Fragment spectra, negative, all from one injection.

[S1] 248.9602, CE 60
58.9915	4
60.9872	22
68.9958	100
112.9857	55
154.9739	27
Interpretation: The ion is C4F6NaO4-. Another ion of the same compound would help confirm this. Estimated probability 0.96. Elutes at 5.9 min.
Fragment ions: 68.9958 = CF3- (C3F3NaO4 lost); 112.9857 = C2F3O2- (C2F3NaO2 lost); 154.9739 = C2F4NaO2- (C2F2O2 lost)

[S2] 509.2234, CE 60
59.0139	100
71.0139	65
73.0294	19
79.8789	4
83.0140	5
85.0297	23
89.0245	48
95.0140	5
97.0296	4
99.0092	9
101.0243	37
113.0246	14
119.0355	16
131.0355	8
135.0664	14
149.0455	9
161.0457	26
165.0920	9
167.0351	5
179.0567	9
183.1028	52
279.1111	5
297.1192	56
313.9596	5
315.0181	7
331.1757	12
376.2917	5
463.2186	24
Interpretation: The ion is C22H37O13-. Class: Prenol lipids. Estimated probability 1.00. Elutes at 5.8 min.
Fragment ions: 59.0139 = C2H3O2-; 71.0139 = C3H3O2-; 73.0294 = C3H5O2-; 83.0140 = C4H3O2-; 85.0297 = C4H5O2-; 89.0245 = C3H5O3-; 95.0140 = C5H3O2-; 97.0296 = C5H5O2-; 99.0092 = C4H3O3-; 101.0243 = C4H5O3-; 113.0246 = C5H5O3-; 119.0355 = C4H7O4-; 131.0355 = C5H7O4-; 135.0664 = C5H11O4-; 149.0455 = C5H9O5-; 161.0457 = C6H9O5-; 165.0920 = C10H13O2-; 167.0351 = C8H7O4-; 179.0567 = C6H11O6-; 183.1028 = C10H15O3-; 297.1192 = C11H21O9-; 331.1757 = C16H27O7- (C6H10O6 lost); 463.2186 = C21H35O11- (CH2O2 lost)

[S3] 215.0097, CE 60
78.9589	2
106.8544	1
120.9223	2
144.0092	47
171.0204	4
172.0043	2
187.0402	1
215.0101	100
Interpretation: Likely formula C10H4N2O4 ([M-H]-, ion C10H3N2O4-). Estimated probability 0.99. Elutes at 6.0 min.
Ranked candidates for C10H4N2O4 [M-H]-: pyrrolo[3,4-f]isoindole-1,3,5,7-tetrone, O=c1[nH]c(=O)c2cc3c(=O)[nH]c(=O)c3cc12 (0.49); pyrrolo[3,4-e]isoindole-1,3,6,8-tetrone, O=c1[nH]c(=O)c2c1ccc1c(=O)[nH]c(=O)c12 (0.11); 3,5-diiminofuro[3,4-f][2]benzofuran-1,7-dione, N=c1oc(=O)c2cc3c(=O)oc(=N)c3cc12 (0.04); not listed (0.36)

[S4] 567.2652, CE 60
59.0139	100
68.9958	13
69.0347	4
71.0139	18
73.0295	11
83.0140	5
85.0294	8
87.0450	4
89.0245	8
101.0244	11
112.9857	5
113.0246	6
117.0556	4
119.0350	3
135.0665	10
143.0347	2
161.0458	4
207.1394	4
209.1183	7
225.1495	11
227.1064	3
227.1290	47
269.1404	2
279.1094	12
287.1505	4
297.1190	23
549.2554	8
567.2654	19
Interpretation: The ion is C25H43O14-. Estimated probability 1.00. Elutes at 5.9 min.
Fragment ions: 59.0139 = C2H3O2-; 71.0139 = C3H3O2-; 73.0295 = C3H5O2-; 83.0140 = C4H3O2-; 85.0294 = C4H5O2-; 87.0450 = C4H7O2-; 89.0245 = C3H5O3-; 101.0244 = C4H5O3-; 113.0246 = C5H5O3-; 135.0665 = C5H11O4-; 209.1183 = C12H17O3-; 225.1495 = C13H21O3-; 227.1290 = C12H19O4-; 279.1094 = C11H19O8-; 297.1190 = C11H21O9-; 549.2554 = C25H41O13- (H2O lost); 567.2654 = C25H43O14- (precursor)

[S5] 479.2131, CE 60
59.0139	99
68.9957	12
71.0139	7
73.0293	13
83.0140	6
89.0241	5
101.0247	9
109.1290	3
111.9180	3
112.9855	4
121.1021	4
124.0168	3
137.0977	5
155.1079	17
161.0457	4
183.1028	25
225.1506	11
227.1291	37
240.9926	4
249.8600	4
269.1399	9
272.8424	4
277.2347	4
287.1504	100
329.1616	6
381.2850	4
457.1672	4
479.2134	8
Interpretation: The ion is C21H35O12-. Estimated probability 1.00. Elutes at 5.9 min.
Fragment ions: 59.0139 = C2H3O2-; 71.0139 = C3H3O2-; 73.0293 = C3H5O2-; 83.0140 = C4H3O2-; 89.0241 = C3H5O3-; 101.0247 = C4H5O3-; 121.1021 = C9H13-; 137.0977 = C9H13O-; 155.1079 = C9H15O2-; 161.0457 = C6H9O5-; 183.1028 = C10H15O3-; 225.1506 = C13H21O3-; 227.1291 = C12H19O4-; 269.1399 = C14H21O5-; 287.1504 = C14H23O6- (C7H12O6 lost); 329.1616 = C16H25O7- (C5H10O5 lost); 479.2134 = C21H35O12- (precursor)

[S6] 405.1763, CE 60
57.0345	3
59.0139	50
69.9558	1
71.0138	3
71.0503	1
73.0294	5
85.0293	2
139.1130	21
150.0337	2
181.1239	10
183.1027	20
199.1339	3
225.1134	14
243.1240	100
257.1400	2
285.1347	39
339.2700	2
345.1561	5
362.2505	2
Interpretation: The ion is C18H29O10-. Estimated probability 1.00. Elutes at 6.0 min.
Fragment ions: 59.0139 = C2H3O2-; 73.0294 = C3H5O2-; 139.1130 = C9H15O-; 181.1239 = C11H17O2-; 183.1027 = C10H15O3-; 225.1134 = C12H17O4- (C6H12O6 lost); 243.1240 = C12H19O5- (C6H10O5 lost); 285.1347 = C14H21O6- (C4H8O4 lost); 345.1561 = C16H25O8- (C2H4O2 lost)

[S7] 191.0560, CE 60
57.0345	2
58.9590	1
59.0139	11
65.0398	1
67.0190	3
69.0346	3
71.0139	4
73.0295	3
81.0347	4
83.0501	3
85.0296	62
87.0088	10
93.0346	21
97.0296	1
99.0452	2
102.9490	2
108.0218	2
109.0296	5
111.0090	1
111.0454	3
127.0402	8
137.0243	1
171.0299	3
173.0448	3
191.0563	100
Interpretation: [M-H]- of Quinic acid (C7H12O6); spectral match. O=C(O)C1(O)CC(O)C(O)C(O)C1. (Organic oxygen compounds > Organooxygen compounds). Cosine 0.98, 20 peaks. Elutes at 6.0 min.
Fragment ions: 57.0345 = C3H5O- (C4H6O5 lost); 59.0139 = C2H3O2- acetate or sugar cross-ring ion; 67.0190 = C4H3O- (C3H8O5 lost); 69.0346 = C4H5O- (C3H6O5 lost); 71.0139 = C3H3O2- (C4H8O4 lost); 73.0295 = C3H5O2- (C4H6O4 lost); 81.0347 = C5H5O- (C2H6O5 lost); 83.0501 = C5H7O- (C2H4O5 lost); 85.0296 = C4H5O2- (C3H6O4 lost); 87.0088 = C3H3O3- (C4H8O3 lost); 93.0346 = C6H5O- (CH6O5 lost); 97.0296 = C5H5O2- (C2H6O4 lost); 99.0452 = C5H7O2- (C2H4O4 lost); 109.0296 = C6H5O2- (CH6O4 lost); 111.0454 = C6H7O2- (CH4O4 lost); 127.0402 = C6H7O3- (CH2O2 + H2O lost); 137.0243 = C7H5O3- (3 H2O lost); 173.0448 = C7H9O5- (H2O lost); 191.0563 = C7H11O6- (precursor)

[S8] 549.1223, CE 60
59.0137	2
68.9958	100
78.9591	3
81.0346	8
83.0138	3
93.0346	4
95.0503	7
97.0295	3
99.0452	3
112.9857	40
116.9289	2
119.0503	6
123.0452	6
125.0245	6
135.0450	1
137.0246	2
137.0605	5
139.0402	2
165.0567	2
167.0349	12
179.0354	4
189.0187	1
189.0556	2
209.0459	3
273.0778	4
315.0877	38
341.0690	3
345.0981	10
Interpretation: The ion is C23H24F3O12-. Another ion of the same compound would help confirm this. Estimated probability 0.98. Elutes at 5.8 min.
Fragment ions: 68.9958 = CF3-; 81.0346 = C5H5O-; 93.0346 = C6H5O-; 95.0503 = C6H7O-; 112.9857 = C2F3O2-; 119.0503 = C8H7O-; 123.0452 = C7H7O2-; 125.0245 = C6H5O3-; 137.0605 = C8H9O2-; 167.0349 = C8H7O4-; 315.0877 = C17H15O6-; 345.0981 = C18H17O7-

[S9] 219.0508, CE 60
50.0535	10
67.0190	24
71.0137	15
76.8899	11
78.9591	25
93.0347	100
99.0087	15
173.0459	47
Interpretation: The ion is C8H11O7-. Class: Organooxygen compounds. Estimated probability 0.99. Elutes at 5.9 min.
Fragment ions: 67.0190 = C4H3O- (C4H8O6 lost); 71.0137 = C3H3O2- (C5H8O5 lost); 93.0347 = C6H5O- (C2H6O6 lost); 99.0087 = C4H3O3- (C4H8O4 lost); 173.0459 = C7H9O5- (CH2O2 lost)

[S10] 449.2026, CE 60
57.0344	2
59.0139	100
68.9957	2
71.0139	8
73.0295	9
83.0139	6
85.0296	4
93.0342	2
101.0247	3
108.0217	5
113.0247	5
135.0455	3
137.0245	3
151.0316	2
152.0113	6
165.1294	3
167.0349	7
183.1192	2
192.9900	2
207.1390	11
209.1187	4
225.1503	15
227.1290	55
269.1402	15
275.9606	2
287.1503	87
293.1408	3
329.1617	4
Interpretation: Likely formula C20H34O11 ([M-H]-, ion C20H33O11-). Estimated probability 0.97. Elutes at 5.8 min.
Fragment ions: 59.0139 = C2H3O2-; 71.0139 = C3H3O2-; 73.0295 = C3H5O2-; 83.0139 = C4H3O2-; 85.0296 = C4H5O2-; 113.0247 = C5H5O3-; 167.0349 = C8H7O4-; 207.1390 = C13H19O2-; 209.1187 = C12H17O3-; 225.1503 = C13H21O3-; 227.1290 = C12H19O4-; 269.1402 = C14H21O5- (C6H12O6 lost); 287.1503 = C14H23O6- (C6H10O5 lost); 329.1617 = C16H25O7- (C4H8O4 lost)

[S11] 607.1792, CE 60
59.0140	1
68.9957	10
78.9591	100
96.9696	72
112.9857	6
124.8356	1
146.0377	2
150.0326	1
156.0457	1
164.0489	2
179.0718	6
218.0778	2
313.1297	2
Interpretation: No annotation. Elutes at 5.9 min.

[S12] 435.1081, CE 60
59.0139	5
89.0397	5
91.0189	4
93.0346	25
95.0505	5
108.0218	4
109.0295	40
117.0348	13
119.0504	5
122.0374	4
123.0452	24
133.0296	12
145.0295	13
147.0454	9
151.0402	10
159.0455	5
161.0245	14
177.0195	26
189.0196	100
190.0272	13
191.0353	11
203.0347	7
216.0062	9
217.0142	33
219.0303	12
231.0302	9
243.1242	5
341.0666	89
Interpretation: Likely formula C24H20O8 ([M-H]-, ion C24H19O8-). Class: Flavonoids. Estimated probability 0.98. Elutes at 6.0 min.
Fragment ions: 59.0139 = C2H3O2-; 89.0397 = C7H5-; 93.0346 = C6H5O-; 95.0505 = C6H7O-; 109.0295 = C6H5O2-; 117.0348 = C8H5O-; 119.0504 = C8H7O-; 123.0452 = C7H7O2-; 133.0296 = C8H5O2-; 145.0295 = C9H5O2-; 147.0454 = C9H7O2-; 151.0402 = C8H7O3-; 159.0455 = C10H7O2-; 161.0245 = C9H5O3-; 177.0195 = C9H5O4-; 190.0272 = C10H6O4-•; 191.0353 = C10H7O4-; 203.0347 = C11H7O4-; 219.0303 = C11H7O5-; 231.0302 = C12H7O5-; 341.0666 = C18H13O7- (C6H6O lost)
Ranked candidates for C24H20O8 [M-H]-: O=C1CC(c2ccc(O)cc2)c2c(O)cc3c(c2O1)CC(O)C(c1ccc(O)c(O)c1)O3 (in silico) (0.09); O=C1CC(c2ccc(O)cc2)c2c(cc(O)c3c2OC(c2ccc(O)c(O)c2)C(O)C3)O1 (0.08); not listed (0.83)

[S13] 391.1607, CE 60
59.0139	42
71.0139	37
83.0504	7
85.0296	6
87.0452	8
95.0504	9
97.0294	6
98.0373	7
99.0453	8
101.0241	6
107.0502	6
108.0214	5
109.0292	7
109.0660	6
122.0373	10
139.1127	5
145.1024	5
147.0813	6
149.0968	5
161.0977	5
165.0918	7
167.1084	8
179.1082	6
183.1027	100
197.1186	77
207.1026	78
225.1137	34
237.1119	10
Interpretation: The ion is C17H27O10-. Estimated probability 0.99. Elutes at 5.8 min.
Fragment ions: 59.0139 = C2H3O2-; 71.0139 = C3H3O2-; 83.0504 = C5H7O-; 85.0296 = C4H5O2-; 87.0452 = C4H7O2-; 95.0504 = C6H7O-; 97.0294 = C5H5O2-; 99.0453 = C5H7O2-; 101.0241 = C4H5O3-; 107.0502 = C7H7O-; 109.0292 = C6H5O2-; 109.0660 = C7H9O-; 122.0373 = C7H6O2-•; 139.1127 = C9H15O-; 145.1024 = C11H13-; 147.0813 = C10H11O-; 149.0968 = C10H13O-; 161.0977 = C11H13O-; 165.0918 = C10H13O2-; 167.1084 = C10H15O2-; 179.1082 = C11H15O2-; 183.1027 = C10H15O3-; 197.1186 = C11H17O3- (C6H10O7 lost); 207.1026 = C12H15O3- (C5H12O7 lost); 225.1137 = C12H17O4- (C5H10O6 lost)

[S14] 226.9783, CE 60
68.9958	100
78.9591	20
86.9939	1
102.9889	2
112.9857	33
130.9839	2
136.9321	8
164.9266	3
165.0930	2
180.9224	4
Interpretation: The ion is C4HF6O4-. Class: Carboxylic acids and derivatives. Estimated probability 0.98. Elutes at 5.9 min.
Fragment ions: 68.9958 = CF3- (C3HF3O4 lost); 112.9857 = C2F3O2- (C2HF3O2 lost)

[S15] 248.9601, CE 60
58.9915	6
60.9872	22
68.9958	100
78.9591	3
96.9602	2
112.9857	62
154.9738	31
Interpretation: The ion is C4F6NaO4-. Another ion of the same compound would help confirm this. Estimated probability 0.96. Elutes at 5.8 min.
Fragment ions: 68.9958 = CF3- (C3F3NaO4 lost); 112.9857 = C2F3O2- (C2F3NaO2 lost); 154.9738 = C2F4NaO2- (C2F2O2 lost)

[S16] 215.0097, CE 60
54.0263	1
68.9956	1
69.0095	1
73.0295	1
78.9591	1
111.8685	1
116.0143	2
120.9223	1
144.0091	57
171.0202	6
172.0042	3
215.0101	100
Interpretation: Likely formula C10H4N2O4 ([M-H]-, ion C10H3N2O4-). Estimated probability 0.99. Elutes at 5.8 min.
Ranked candidates for C10H4N2O4 [M-H]-: pyrrolo[3,4-f]isoindole-1,3,5,7-tetrone, O=c1[nH]c(=O)c2cc3c(=O)[nH]c(=O)c3cc12 (0.49); pyrrolo[3,4-e]isoindole-1,3,6,8-tetrone, O=c1[nH]c(=O)c2c1ccc1c(=O)[nH]c(=O)c12 (0.11); 3,5-diiminofuro[3,4-f][2]benzofuran-1,7-dione, N=c1oc(=O)c2cc3c(=O)oc(=N)c3cc12 (0.04); not listed (0.36)

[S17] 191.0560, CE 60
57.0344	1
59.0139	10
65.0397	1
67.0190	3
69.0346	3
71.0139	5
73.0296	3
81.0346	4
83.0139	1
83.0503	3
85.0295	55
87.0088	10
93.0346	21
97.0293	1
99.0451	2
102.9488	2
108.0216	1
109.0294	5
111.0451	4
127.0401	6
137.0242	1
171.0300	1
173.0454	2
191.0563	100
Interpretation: Quinic acid, C7H12O6, [M-H]-, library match (level 2). SMILES O=C(O)C1(O)CC(O)C(O)C(O)C1. (Organooxygen compounds). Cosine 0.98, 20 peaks. Elutes at 5.9 min.
Fragment ions: 57.0344 = C3H5O- (C4H6O5 lost); 59.0139 = C2H3O2- acetate or sugar cross-ring ion; 67.0190 = C4H3O- (C3H8O5 lost); 69.0346 = C4H5O- (C3H6O5 lost); 71.0139 = C3H3O2- (C4H8O4 lost); 73.0296 = C3H5O2- (C4H6O4 lost); 81.0346 = C5H5O- (C2H6O5 lost); 83.0503 = C5H7O- (C2H4O5 lost); 85.0295 = C4H5O2- (C3H6O4 lost); 87.0088 = C3H3O3- (C4H8O3 lost); 93.0346 = C6H5O- (CH6O5 lost); 97.0293 = C5H5O2- (C2H6O4 lost); 99.0451 = C5H7O2- (C2H4O4 lost); 109.0294 = C6H5O2- (CH6O4 lost); 111.0451 = C6H7O2- (CH4O4 lost); 127.0401 = C6H7O3- (CH2O2 + H2O lost); 137.0242 = C7H5O3- (3 H2O lost); 173.0454 = C7H9O5- (H2O lost); 191.0563 = C7H11O6- (precursor)

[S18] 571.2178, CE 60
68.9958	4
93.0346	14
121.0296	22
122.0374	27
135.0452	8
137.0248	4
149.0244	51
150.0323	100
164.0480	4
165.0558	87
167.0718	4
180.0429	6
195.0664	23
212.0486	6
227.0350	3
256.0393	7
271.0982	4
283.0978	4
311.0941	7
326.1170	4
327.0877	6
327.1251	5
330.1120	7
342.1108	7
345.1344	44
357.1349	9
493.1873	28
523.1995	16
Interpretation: Likely formula C30H36O11 ([M-H]-, ion C30H35O11-). Estimated probability 0.99. Elutes at 5.8 min.
Fragment ions: 93.0346 = C6H5O-; 121.0296 = C7H5O2-; 122.0374 = C7H6O2-•; 135.0452 = C8H7O2-; 149.0244 = C8H5O3-; 150.0323 = C8H6O3-•; 165.0558 = C9H9O3-; 195.0664 = C10H11O4-; 283.0978 = C17H15O4-; 327.0877 = C18H15O6-; 345.1344 = C19H21O6-; 357.1349 = C20H21O6-; 493.1873 = C28H29O8- (C2H6O3 lost)

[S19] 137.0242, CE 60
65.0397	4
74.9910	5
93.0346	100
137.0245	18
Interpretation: The ion is C7H5O3-. Estimated probability 1.00. Elutes at 5.9 min.
Fragment ions: 93.0346 = C6H5O- (CO2 lost); 137.0245 = C7H5O3- (precursor)

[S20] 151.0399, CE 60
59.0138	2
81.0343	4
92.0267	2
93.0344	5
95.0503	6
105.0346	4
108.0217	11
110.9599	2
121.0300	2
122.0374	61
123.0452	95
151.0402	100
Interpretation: The ion is C8H7O3-. Estimated probability 1.00. Elutes at 6.0 min.
Fragment ions: 93.0344 = C6H5O- (C2H2O2 lost); 95.0503 = C6H7O- (C2O2 lost); 105.0346 = C7H5O- (CH2O2 lost); 108.0217 = C6H4O2-•; 122.0374 = C7H6O2-•; 123.0452 = C7H7O2- (CO lost); 151.0402 = C8H7O3- (precursor)

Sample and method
Mass spectrometer: Thermo Q Exactive Orbitrap
Sample: run type: pooled QC; method: negative mode; material: Plant; chromatography: Reversed phase; ACQUITY UPLC BEH C18 (100 x 2.1mm,1.7um)
Data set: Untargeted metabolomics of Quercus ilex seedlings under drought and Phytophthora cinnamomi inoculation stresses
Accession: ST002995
